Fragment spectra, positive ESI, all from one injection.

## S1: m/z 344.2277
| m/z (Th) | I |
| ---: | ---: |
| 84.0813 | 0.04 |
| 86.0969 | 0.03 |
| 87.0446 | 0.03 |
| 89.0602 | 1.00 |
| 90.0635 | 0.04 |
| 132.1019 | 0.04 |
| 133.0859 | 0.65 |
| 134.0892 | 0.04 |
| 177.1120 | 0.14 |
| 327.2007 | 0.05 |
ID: C14H30O8, seen as [M+NH4]+; assigned to heptaethylene glycol, OCCOCCOCCOCCOCCOCCOCCO. It comes off at 0.6 min.
Chance of each structure for C14H30O8 [M+NH4]+: heptaethylene glycol, OCCOCCOCCOCCOCCOCCOCCO 95% | other 5%
Fragment ions: 89.0602 C4H9O2+ | 133.0859 C6H13O3+ | 177.1120 C8H17O4+

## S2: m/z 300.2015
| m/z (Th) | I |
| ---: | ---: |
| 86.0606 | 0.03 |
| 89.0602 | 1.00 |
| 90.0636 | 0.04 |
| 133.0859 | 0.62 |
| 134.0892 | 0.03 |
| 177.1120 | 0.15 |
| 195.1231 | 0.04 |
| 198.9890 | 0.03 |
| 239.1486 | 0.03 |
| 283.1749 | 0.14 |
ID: C12H26O7, seen as [M+NH4]+; assigned to Hexaethylene glycol, OCCOCCOCCOCCOCCOCCO. It comes off at 0.6 min.
Chance of each structure for C12H26O7 [M+NH4]+: Hexaethylene glycol, OCCOCCOCCOCCOCCOCCO 93% | other 7%
Fragment ions: 89.0602 C4H9O2+ | 133.0859 C6H13O3+ | 283.1749 C12H27O7+ (loss of NH3)

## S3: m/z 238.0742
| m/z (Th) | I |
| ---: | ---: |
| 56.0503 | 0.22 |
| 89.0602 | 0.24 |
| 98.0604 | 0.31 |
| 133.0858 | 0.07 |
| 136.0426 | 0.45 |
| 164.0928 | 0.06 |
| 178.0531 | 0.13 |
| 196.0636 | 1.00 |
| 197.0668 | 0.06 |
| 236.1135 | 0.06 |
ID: C8H16NO5S+; most likely C8H15NO5S as [M+H]+. No structure assigned. It comes off at 0.6 min.
Chance of each structure for C8H15NO5S [M+H]+: methyl (2S)-2-acetamido-4-methylsulfonylbutanoate, COC(=O)C(CCS(C)(=O)=O)NC(C)=O (in silico) 13% | other 87%
Fragment ions: 56.0503 C3H6N+ | 89.0602 C4H9O2+ | 98.0604 C5H8NO+ | 133.0858 C6H13O3+ | 136.0426 C4H10NO2S+ | 164.0928 C6H14NO4+ (loss of C2H2OS) | 178.0531 C6H12NO3S+ (loss of C2H4O2) | 196.0636 C6H14NO4S+ (loss of C2H2O)

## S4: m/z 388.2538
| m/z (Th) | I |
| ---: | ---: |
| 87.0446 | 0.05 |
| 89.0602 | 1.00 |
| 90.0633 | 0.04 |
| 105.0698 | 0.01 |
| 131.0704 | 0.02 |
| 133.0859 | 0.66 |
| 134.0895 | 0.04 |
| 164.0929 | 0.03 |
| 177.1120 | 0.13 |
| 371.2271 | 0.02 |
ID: C16H34O9, seen as [M+NH4]+; assigned to Octaethylene glycol, OCCOCCOCCOCCOCCOCCOCCOCCO. It comes off at 0.6 min.
Chance of each structure for C16H34O9 [M+NH4]+: Octaethylene glycol, OCCOCCOCCOCCOCCOCCOCCOCCO 91% | other 9%
Fragment ions: 87.0446 C4H7O2+ | 89.0602 C4H9O2+ | 133.0859 C6H13O3+ | 177.1120 C8H17O4+

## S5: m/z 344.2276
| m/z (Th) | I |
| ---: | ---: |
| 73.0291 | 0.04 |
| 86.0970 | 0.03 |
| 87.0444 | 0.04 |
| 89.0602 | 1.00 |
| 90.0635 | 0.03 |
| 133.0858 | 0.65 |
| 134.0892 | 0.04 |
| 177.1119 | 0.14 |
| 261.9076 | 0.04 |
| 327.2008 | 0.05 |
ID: C14H30O8, seen as [M+NH4]+; assigned to heptaethylene glycol, OCCOCCOCCOCCOCCOCCOCCO. It comes off at 0.7 min.
Chance of each structure for C14H30O8 [M+NH4]+: heptaethylene glycol, OCCOCCOCCOCCOCCOCCOCCO 94% | other 6%
Fragment ions: 89.0602 C4H9O2+ | 133.0858 C6H13O3+ | 177.1119 C8H17O4+

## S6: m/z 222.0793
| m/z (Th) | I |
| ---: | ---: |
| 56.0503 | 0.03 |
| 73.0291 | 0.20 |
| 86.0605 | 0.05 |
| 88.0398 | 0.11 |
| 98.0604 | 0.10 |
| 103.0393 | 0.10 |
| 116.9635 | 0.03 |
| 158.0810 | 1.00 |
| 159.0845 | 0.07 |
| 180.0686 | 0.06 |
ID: C8H16NO4S+; most likely C8H15NO4S as [M+H]+. No structure assigned. It comes off at 0.7 min.
Fragment ions: 73.0291 C3H5O2+ | 86.0605 C4H8NO+ | 88.0398 C3H6NO2+ | 98.0604 C5H8NO+ | 103.0393 C4H7O3+ | 158.0810 C7H12NO3+ (loss of CH4OS) | 180.0686 C6H14NO3S+ (loss of C2H2O)

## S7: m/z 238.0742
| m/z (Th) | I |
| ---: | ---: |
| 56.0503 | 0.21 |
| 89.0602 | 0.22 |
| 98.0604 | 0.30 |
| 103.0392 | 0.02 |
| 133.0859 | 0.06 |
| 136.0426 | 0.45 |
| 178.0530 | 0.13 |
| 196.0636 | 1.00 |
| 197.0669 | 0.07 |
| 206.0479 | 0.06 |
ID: C8H16NO5S+; most likely C8H15NO5S as [M+H]+. No structure assigned. Class: Carboxylic acids and derivatives. It comes off at 0.7 min.
Chance of each structure for C8H15NO5S [M+H]+: methyl (2S)-2-acetamido-4-methylsulfonylbutanoate, COC(=O)C(CCS(C)(=O)=O)NC(C)=O (in silico) 13% | other 87%
Fragment ions: 56.0503 C3H6N+ | 89.0602 C4H9O2+ | 98.0604 C5H8NO+ | 133.0859 C6H13O3+ | 136.0426 C4H10NO2S+ | 178.0530 C6H12NO3S+ (loss of C2H4O2) | 196.0636 C6H14NO4S+ (loss of C2H2O) | 206.0479 C7H12NO4S+ (loss of CH4O)

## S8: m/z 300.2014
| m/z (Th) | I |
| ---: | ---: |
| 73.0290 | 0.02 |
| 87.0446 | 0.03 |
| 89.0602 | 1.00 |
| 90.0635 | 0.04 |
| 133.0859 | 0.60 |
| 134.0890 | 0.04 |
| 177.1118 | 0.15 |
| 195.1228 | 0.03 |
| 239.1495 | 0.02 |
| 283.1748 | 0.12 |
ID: C12H26O7, seen as [M+NH4]+; assigned to Hexaethylene glycol, OCCOCCOCCOCCOCCOCCO. Class: Organooxygen compounds. It comes off at 0.7 min.
Chance of each structure for C12H26O7 [M+NH4]+: Hexaethylene glycol, OCCOCCOCCOCCOCCOCCO 94% | other 6%
Fragment ions: 89.0602 C4H9O2+ | 133.0859 C6H13O3+ | 283.1748 C12H27O7+ (loss of NH3)

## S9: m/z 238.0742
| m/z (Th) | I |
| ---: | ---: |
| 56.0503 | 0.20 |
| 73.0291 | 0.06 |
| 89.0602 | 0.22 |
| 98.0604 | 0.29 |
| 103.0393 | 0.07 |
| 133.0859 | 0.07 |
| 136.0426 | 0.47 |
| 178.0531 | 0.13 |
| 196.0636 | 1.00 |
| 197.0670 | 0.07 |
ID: C8H16NO5S+; most likely C8H15NO5S as [M+H]+. No structure assigned. It comes off at 0.7 min.
Chance of each structure for C8H15NO5S [M+H]+: methyl (2S)-2-acetamido-4-methylsulfonylbutanoate, COC(=O)C(CCS(C)(=O)=O)NC(C)=O (in silico) 13% | other 87%
Fragment ions: 56.0503 C3H6N+ | 73.0291 C3H5O2+ | 89.0602 C4H9O2+ | 98.0604 C5H8NO+ | 103.0393 C4H7O3+ | 133.0859 C6H13O3+ | 136.0426 C4H10NO2S+ | 178.0531 C6H12NO3S+ (loss of C2H4O2) | 196.0636 C6H14NO4S+ (loss of C2H2O)

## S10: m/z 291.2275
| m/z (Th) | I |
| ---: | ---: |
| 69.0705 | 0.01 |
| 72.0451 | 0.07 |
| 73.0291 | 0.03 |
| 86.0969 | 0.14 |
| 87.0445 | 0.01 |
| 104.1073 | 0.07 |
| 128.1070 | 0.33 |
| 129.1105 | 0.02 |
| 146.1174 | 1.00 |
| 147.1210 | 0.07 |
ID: The ion is C14H31N2O4+. It comes off at 0.8 min.
Fragment ions: 72.0451 C3H6NO+ | 86.0969 C5H12N+ | 104.1073 C5H14NO+ | 128.1070 C7H14NO+ | 146.1174 C7H16NO2+

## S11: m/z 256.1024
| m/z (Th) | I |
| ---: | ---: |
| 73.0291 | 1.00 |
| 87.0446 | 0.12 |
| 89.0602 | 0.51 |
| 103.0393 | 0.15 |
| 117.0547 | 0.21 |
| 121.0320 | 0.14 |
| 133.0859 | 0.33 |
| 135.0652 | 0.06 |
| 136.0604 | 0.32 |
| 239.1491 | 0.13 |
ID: The ion is C8H18NO8+. It comes off at 0.8 min.
Fragment ions: 73.0291 C3H5O2+ | 87.0446 C4H7O2+ | 89.0602 C4H9O2+ | 103.0393 C4H7O3+ | 117.0547 C5H9O3+ | 133.0859 C6H13O3+ | 135.0652 C5H11O4+

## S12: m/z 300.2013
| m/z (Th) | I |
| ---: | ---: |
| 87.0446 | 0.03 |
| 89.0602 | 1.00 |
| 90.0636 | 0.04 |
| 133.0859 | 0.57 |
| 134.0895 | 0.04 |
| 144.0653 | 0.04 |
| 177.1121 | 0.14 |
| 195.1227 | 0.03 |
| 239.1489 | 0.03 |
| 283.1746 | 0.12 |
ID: C12H26O7, seen as [M+NH4]+; assigned to Hexaethylene glycol, OCCOCCOCCOCCOCCOCCO. It comes off at 0.8 min.
Chance of each structure for C12H26O7 [M+NH4]+: Hexaethylene glycol, OCCOCCOCCOCCOCCOCCO 93% | other 7%
Fragment ions: 89.0602 C4H9O2+ | 133.0859 C6H13O3+

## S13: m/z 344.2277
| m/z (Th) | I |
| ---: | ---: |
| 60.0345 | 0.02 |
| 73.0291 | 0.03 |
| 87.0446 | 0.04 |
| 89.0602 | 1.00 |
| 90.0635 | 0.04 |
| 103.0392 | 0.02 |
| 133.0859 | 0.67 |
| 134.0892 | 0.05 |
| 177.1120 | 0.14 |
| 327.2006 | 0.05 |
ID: C14H30O8, seen as [M+NH4]+; assigned to heptaethylene glycol, OCCOCCOCCOCCOCCOCCOCCO. Class: Organooxygen compounds. It comes off at 0.8 min.
Chance of each structure for C14H30O8 [M+NH4]+: heptaethylene glycol, OCCOCCOCCOCCOCCOCCOCCO 96% | other 4%
Fragment ions: 89.0602 C4H9O2+ | 133.0859 C6H13O3+ | 177.1120 C8H17O4+

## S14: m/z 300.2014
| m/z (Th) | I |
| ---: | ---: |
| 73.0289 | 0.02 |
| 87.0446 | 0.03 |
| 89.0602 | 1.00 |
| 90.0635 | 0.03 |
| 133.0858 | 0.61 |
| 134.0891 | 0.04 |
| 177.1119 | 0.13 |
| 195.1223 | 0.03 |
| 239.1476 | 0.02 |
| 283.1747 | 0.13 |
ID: C12H26O7, seen as [M+NH4]+; assigned to Hexaethylene glycol, OCCOCCOCCOCCOCCOCCO. Class: Organooxygen compounds. It comes off at 0.8 min.
Chance of each structure for C12H26O7 [M+NH4]+: Hexaethylene glycol, OCCOCCOCCOCCOCCOCCO 93% | other 7%
Fragment ions: 89.0602 C4H9O2+ | 133.0858 C6H13O3+

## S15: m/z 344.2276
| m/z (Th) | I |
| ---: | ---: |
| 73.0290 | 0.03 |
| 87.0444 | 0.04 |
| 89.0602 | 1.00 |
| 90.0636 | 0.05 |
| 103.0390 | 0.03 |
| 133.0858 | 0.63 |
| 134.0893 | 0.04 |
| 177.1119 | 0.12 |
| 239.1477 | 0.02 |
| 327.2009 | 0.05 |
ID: C14H30O8, seen as [M+NH4]+; assigned to heptaethylene glycol, OCCOCCOCCOCCOCCOCCOCCO. It comes off at 0.8 min.
Chance of each structure for C14H30O8 [M+NH4]+: heptaethylene glycol, OCCOCCOCCOCCOCCOCCOCCO 96% | other 4%
Fragment ions: 89.0602 C4H9O2+ | 133.0858 C6H13O3+ | 177.1119 C8H17O4+

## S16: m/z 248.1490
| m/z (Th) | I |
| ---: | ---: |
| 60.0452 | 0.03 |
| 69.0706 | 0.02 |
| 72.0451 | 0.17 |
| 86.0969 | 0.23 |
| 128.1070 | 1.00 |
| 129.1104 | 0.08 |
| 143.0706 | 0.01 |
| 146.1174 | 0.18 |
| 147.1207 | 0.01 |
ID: C11H22NO5+; most likely C11H21NO5 as [M+H]+. No structure assigned. Class: Carboxylic acids and derivatives. It comes off at 0.9 min.
Fragment ions: 72.0451 C3H6NO+ | 86.0969 C5H12N+ | 128.1070 C7H14NO+ | 146.1174 C7H16NO2+

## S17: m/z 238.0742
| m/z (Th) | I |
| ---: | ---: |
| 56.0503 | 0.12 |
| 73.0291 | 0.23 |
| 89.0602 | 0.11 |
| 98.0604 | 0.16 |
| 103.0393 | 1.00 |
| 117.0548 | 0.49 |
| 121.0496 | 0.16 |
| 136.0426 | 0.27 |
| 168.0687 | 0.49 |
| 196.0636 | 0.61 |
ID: C8H16NO5S+; most likely C8H15NO5S as [M+H]+. No structure assigned. It comes off at 0.9 min.
Chance of each structure for C8H15NO5S [M+H]+: methyl (2S)-2-acetamido-4-methylsulfonylbutanoate, COC(=O)C(CCS(C)(=O)=O)NC(C)=O (in silico) 13% | other 87%
Fragment ions: 56.0503 C3H6N+ | 73.0291 C3H5O2+ | 89.0602 C4H9O2+ | 98.0604 C5H8NO+ | 103.0393 C4H7O3+ | 117.0548 C5H9O3+ | 121.0496 C4H9O4+ | 136.0426 C4H10NO2S+ | 168.0687 C5H14NO3S+ (loss of C3H2O2) | 196.0636 C6H14NO4S+ (loss of C2H2O)

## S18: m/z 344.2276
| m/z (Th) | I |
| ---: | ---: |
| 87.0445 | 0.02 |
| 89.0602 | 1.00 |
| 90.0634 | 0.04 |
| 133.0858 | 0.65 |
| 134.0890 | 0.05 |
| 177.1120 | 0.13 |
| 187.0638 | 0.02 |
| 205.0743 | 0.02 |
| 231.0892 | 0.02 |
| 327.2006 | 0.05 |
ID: C14H30O8, seen as [M+NH4]+; assigned to heptaethylene glycol, OCCOCCOCCOCCOCCOCCOCCO. Class: Organooxygen compounds. It comes off at 0.9 min.
Chance of each structure for C14H30O8 [M+NH4]+: heptaethylene glycol, OCCOCCOCCOCCOCCOCCOCCO 95% | other 5%
Fragment ions: 89.0602 C4H9O2+ | 133.0858 C6H13O3+ | 177.1120 C8H17O4+

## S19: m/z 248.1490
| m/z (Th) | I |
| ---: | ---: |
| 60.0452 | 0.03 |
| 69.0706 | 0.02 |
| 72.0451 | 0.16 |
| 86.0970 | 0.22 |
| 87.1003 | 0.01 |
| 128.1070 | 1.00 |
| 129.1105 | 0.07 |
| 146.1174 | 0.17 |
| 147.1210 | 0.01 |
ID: C11H22NO5+; most likely C11H21NO5 as [M+H]+. No structure assigned. Class: Carboxylic acids and derivatives. It comes off at 0.9 min.
Fragment ions: 72.0451 C3H6NO+ | 86.0970 C5H12N+ | 128.1070 C7H14NO+ | 146.1174 C7H16NO2+

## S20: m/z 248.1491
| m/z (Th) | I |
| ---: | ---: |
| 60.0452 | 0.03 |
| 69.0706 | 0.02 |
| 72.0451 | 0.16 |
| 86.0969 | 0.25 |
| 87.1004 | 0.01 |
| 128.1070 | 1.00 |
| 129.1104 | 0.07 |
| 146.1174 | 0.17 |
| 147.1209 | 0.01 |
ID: C11H22NO5+; most likely C11H21NO5 as [M+H]+. No structure assigned. It comes off at 1.0 min.
Fragment ions: 72.0451 C3H6NO+ | 86.0969 C5H12N+ | 128.1070 C7H14NO+ | 146.1174 C7H16NO2+

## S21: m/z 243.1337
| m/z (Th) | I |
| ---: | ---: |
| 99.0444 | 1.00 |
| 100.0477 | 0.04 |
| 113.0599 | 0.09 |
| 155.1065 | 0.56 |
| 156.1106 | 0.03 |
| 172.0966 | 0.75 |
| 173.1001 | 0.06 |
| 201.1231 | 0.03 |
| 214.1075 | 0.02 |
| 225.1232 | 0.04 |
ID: The ion is C11H19N2O4+. It comes off at 1.0 min.
Fragment ions: 99.0444 C5H7O2+ | 113.0599 C6H9O2+ | 155.1065 C9H15O2+ (loss of C2H4N2O2) | 172.0966 C8H14NO3+ (loss of C3H5NO)

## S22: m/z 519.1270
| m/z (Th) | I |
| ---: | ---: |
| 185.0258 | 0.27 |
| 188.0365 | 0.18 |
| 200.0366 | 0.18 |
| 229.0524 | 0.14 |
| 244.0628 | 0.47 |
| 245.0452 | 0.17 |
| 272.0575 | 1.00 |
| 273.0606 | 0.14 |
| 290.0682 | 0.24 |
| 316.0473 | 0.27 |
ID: Unknown. It comes off at 1.0 min.

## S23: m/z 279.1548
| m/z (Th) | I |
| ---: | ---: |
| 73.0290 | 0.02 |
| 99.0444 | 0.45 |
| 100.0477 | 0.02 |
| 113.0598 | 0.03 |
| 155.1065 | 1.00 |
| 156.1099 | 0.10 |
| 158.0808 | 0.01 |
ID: Unknown. It comes off at 1.1 min.

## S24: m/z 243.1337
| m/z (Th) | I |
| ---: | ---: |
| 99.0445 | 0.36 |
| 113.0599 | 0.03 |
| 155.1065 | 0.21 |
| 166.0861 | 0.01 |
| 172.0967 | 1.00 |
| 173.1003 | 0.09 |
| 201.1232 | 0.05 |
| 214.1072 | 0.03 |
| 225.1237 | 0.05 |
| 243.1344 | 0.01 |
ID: The ion is C11H19N2O4+. Class: Carboxylic acids and derivatives. It comes off at 1.1 min.
Fragment ions: 99.0445 C5H7O2+ | 155.1065 C9H15O2+ (loss of C2H4N2O2) | 172.0967 C8H14NO3+ (loss of C3H5NO) | 201.1232 C9H17N2O3+ (loss of C2H2O) | 225.1237 C11H17N2O3+ (loss of H2O) | 243.1344 C11H19N2O4+ (precursor)

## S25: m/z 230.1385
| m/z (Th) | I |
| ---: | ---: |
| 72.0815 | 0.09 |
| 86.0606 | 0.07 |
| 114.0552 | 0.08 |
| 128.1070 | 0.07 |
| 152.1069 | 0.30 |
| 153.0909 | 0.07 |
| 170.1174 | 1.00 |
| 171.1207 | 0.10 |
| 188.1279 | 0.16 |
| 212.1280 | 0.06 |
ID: The ion is C11H20NO4+. It comes off at 1.2 min.
Fragment ions: 72.0815 C4H10N+ | 86.0606 C4H8NO+ | 114.0552 C5H8NO2+ | 128.1070 C7H14NO+ | 152.1069 C9H14NO+ (loss of C2H6O3) | 153.0909 C9H13O2+ (loss of C2H7NO2) | 170.1174 C9H16NO2+ (loss of C2H4O2) | 188.1279 C9H18NO3+ (loss of C2H2O) | 212.1280 C11H18NO3+ (loss of H2O)

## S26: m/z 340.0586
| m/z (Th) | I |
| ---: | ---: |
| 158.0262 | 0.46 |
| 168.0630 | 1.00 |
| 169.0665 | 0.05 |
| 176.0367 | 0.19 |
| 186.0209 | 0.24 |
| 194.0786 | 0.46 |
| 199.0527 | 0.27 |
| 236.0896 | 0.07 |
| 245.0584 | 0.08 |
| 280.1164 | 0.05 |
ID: Unknown. It comes off at 1.2 min.

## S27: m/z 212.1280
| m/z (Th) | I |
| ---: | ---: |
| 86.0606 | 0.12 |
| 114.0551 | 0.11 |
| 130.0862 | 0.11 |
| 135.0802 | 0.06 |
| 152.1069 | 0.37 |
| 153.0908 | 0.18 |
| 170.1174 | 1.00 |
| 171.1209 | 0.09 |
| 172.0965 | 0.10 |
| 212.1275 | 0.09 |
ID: The ion is C11H18NO3+. It comes off at 1.2 min.
Fragment ions: 86.0606 C4H8NO+ | 114.0551 C5H8NO2+ (loss of C6H10O) | 130.0862 C6H12NO2+ (loss of C5H6O) | 135.0802 C9H11O+ (loss of C2H7NO2) | 152.1069 C9H14NO+ (loss of C2H4O2) | 153.0908 C9H13O2+ (loss of C2H5NO) | 170.1174 C9H16NO2+ (loss of C2H2O) | 172.0965 C8H14NO3+ (loss of C3H4) | 212.1275 C11H18NO3+ (precursor)

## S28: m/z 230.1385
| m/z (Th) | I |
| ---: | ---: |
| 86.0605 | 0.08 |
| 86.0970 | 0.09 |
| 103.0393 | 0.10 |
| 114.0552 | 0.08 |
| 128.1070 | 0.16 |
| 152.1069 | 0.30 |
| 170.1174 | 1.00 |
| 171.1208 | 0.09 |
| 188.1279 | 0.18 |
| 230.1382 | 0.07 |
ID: The ion is C11H20NO4+. It comes off at 1.3 min.
Fragment ions: 86.0605 C4H8NO+ | 86.0970 C5H12N+ | 103.0393 C4H7O3+ | 114.0552 C5H8NO2+ | 128.1070 C7H14NO+ | 152.1069 C9H14NO+ (loss of C2H6O3) | 170.1174 C9H16NO2+ (loss of C2H4O2) | 188.1279 C9H18NO3+ (loss of C2H2O) | 230.1382 C11H20NO4+ (precursor)

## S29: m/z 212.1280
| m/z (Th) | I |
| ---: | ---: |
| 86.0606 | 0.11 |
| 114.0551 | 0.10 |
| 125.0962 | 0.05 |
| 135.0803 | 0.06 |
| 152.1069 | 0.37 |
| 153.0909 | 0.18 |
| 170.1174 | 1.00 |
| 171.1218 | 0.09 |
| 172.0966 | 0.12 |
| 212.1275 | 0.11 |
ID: The ion is C11H18NO3+. It comes off at 1.3 min.
Fragment ions: 86.0606 C4H8NO+ | 114.0551 C5H8NO2+ (loss of C6H10O) | 125.0962 C8H13O+ (loss of C3H5NO2) | 135.0803 C9H11O+ (loss of C2H7NO2) | 152.1069 C9H14NO+ (loss of C2H4O2) | 153.0909 C9H13O2+ (loss of C2H5NO) | 170.1174 C9H16NO2+ (loss of C2H2O) | 172.0966 C8H14NO3+ (loss of C3H4) | 212.1275 C11H18NO3+ (precursor)

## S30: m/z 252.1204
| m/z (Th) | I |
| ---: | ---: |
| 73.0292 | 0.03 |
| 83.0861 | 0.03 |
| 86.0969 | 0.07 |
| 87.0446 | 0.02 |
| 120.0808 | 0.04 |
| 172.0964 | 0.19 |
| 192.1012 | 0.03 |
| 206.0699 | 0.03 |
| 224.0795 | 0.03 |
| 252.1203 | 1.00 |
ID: The ion is C11H19NNaO4+. Another ion of the same compound would help confirm this. It comes off at 1.3 min.
Fragment ions: 73.0292 C3H5O2+ | 83.0861 C6H11+ | 86.0969 C5H12N+ | 87.0446 C4H7O2+ | 120.0808 C8H10N+ | 172.0964 C8H14NO3+ (loss of C3H5NaO) | 252.1203 C11H19NNaO4+ (precursor)

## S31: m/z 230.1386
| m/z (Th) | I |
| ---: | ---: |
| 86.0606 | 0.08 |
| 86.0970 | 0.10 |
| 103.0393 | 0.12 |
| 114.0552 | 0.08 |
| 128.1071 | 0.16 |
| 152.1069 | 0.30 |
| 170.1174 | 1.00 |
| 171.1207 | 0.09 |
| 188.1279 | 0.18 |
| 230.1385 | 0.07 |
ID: The ion is C11H20NO4+. It comes off at 1.3 min.
Fragment ions: 86.0606 C4H8NO+ | 86.0970 C5H12N+ | 103.0393 C4H7O3+ | 114.0552 C5H8NO2+ | 128.1071 C7H14NO+ | 152.1069 C9H14NO+ (loss of C2H6O3) | 170.1174 C9H16NO2+ (loss of C2H4O2) | 188.1279 C9H18NO3+ (loss of C2H2O) | 230.1385 C11H20NO4+ (precursor)

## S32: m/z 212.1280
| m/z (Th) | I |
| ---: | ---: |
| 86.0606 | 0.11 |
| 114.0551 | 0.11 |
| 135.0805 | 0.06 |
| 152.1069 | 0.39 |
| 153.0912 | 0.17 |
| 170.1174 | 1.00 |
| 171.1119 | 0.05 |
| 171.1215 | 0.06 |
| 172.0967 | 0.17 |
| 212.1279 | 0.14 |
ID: The ion is C11H18NO3+. It comes off at 1.4 min.
Fragment ions: 86.0606 C4H8NO+ | 114.0551 C5H8NO2+ (loss of C6H10O) | 135.0805 C9H11O+ (loss of C2H7NO2) | 152.1069 C9H14NO+ (loss of C2H4O2) | 153.0912 C9H13O2+ (loss of C2H5NO) | 170.1174 C9H16NO2+ (loss of C2H2O) | 172.0967 C8H14NO3+ (loss of C3H4) | 212.1279 C11H18NO3+ (precursor)

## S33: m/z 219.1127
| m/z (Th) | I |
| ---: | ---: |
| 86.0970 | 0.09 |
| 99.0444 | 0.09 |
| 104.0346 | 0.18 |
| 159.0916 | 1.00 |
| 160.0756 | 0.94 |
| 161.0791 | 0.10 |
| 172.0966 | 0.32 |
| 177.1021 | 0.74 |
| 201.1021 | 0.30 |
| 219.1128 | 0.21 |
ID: C12H15N2O2+; most likely C12H14N2O2 as [M+H]+. No structure assigned. It comes off at 1.4 min.
Fragment ions: 99.0444 C5H7O2+ | 159.0916 C10H11N2+ (loss of C2H4O2) | 160.0756 C10H10NO+ (loss of C2H5NO) | 177.1021 C10H13N2O+ (loss of C2H2O) | 201.1021 C12H13N2O+ (loss of H2O) | 219.1128 C12H15N2O2+ (precursor)

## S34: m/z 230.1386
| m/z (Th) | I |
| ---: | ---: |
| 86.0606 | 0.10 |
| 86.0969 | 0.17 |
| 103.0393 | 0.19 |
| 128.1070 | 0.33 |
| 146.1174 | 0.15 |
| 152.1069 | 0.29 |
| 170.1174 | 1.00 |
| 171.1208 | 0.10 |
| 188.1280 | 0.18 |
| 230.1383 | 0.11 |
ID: The ion is C11H20NO4+. It comes off at 1.4 min.
Fragment ions: 86.0606 C4H8NO+ | 86.0969 C5H12N+ | 103.0393 C4H7O3+ | 128.1070 C7H14NO+ | 146.1174 C7H16NO2+ (loss of C4H4O2) | 152.1069 C9H14NO+ (loss of C2H6O3) | 170.1174 C9H16NO2+ (loss of C2H4O2) | 188.1280 C9H18NO3+ (loss of C2H2O) | 230.1383 C11H20NO4+ (precursor)

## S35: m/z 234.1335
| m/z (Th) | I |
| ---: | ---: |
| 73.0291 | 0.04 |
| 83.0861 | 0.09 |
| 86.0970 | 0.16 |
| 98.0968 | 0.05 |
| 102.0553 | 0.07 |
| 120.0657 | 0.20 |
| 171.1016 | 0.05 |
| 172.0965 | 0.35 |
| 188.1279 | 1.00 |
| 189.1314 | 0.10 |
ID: C10H20NO5+; most likely C10H19NO5 as [M+H]+. No structure assigned. Class: Carboxylic acids and derivatives. It comes off at 1.5 min.
Chance of each structure for C10H19NO5 [M+H]+: CCC(C)C(NC(=O)COCCO)C(=O)O (in silico) 12% | other 88%
Fragment ions: 83.0861 C6H11+ | 86.0970 C5H12N+ | 98.0968 C6H12N+ | 102.0553 C4H8NO2+ | 120.0657 C4H10NO3+ | 171.1016 C9H15O3+ (loss of CH5NO2) | 172.0965 C8H14NO3+ (loss of C2H6O2) | 188.1279 C9H18NO3+ (loss of CH2O2)

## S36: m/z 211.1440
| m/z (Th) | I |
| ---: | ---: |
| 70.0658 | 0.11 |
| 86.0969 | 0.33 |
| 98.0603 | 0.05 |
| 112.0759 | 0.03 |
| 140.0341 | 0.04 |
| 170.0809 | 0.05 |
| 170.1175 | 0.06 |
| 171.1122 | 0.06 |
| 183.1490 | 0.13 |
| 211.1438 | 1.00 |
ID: C11H19N2O2+; most likely C11H18N2O2 as [M+H]+. No structure assigned. It comes off at 1.5 min.
Chance of each structure for C11H18N2O2 [M+H]+: Cyclo(proline-leucine), CC(C)CC1NC(=O)C2CCCN2C1=O 46% | other 54%
Fragment ions: 70.0658 C4H8N+ | 86.0969 C5H12N+ | 98.0603 C5H8NO+ | 112.0759 C6H10NO+ (loss of C5H9NO) | 170.1175 C9H16NO2+ (loss of C2H3N) | 171.1122 C8H15N2O2+ (loss of C3H4) | 183.1490 C10H19N2O+ (loss of CO) | 211.1438 C11H19N2O2+ (precursor)

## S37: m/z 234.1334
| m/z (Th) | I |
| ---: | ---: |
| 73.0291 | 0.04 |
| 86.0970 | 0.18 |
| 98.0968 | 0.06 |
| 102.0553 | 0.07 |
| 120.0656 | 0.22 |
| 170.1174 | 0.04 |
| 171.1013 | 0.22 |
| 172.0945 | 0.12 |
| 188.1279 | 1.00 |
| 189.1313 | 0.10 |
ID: C10H20NO5+; most likely C10H19NO5 as [M+H]+. No structure assigned. It comes off at 1.6 min.
Chance of each structure for C10H19NO5 [M+H]+: CCC(C)C(NC(=O)COCCO)C(=O)O (in silico) 12% | other 88%
Fragment ions: 86.0970 C5H12N+ | 98.0968 C6H12N+ | 102.0553 C4H8NO2+ | 120.0656 C4H10NO3+ | 170.1174 C9H16NO2+ (loss of CH2O2 + H2O) | 171.1013 C9H15O3+ (loss of CH5NO2) | 188.1279 C9H18NO3+ (loss of CH2O2)

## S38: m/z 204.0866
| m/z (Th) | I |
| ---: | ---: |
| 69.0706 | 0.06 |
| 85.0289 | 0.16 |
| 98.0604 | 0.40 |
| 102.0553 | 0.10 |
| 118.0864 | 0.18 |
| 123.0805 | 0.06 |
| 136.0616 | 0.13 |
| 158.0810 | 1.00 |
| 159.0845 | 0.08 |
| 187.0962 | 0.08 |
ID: The ion is C8H14NO5+. It comes off at 1.6 min.
Fragment ions: 69.0706 C5H9+ | 85.0289 C4H5O2+ | 98.0604 C5H8NO+ | 102.0553 C4H8NO2+ | 118.0864 C5H12NO2+ (loss of C3H2O3) | 136.0616 C4H10NO4+ (loss of C4H4O) | 158.0810 C7H12NO3+ (loss of CH2O2)

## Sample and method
The study covers: Alternaria sp. CIGOM4, Penicillium echinulatum CONTIG4, Biatriospora sp. CIGOM2, Penicillium sp. CIGOM10
Acquired on: Q Exactive Plus
Extract: methanol-chloroform 1:1, defatted with hexane
Material: fungal solid rice culture extract
Title: SELECTED DEEP SEA SEDIMENT FUNGI CIGOM 20211012
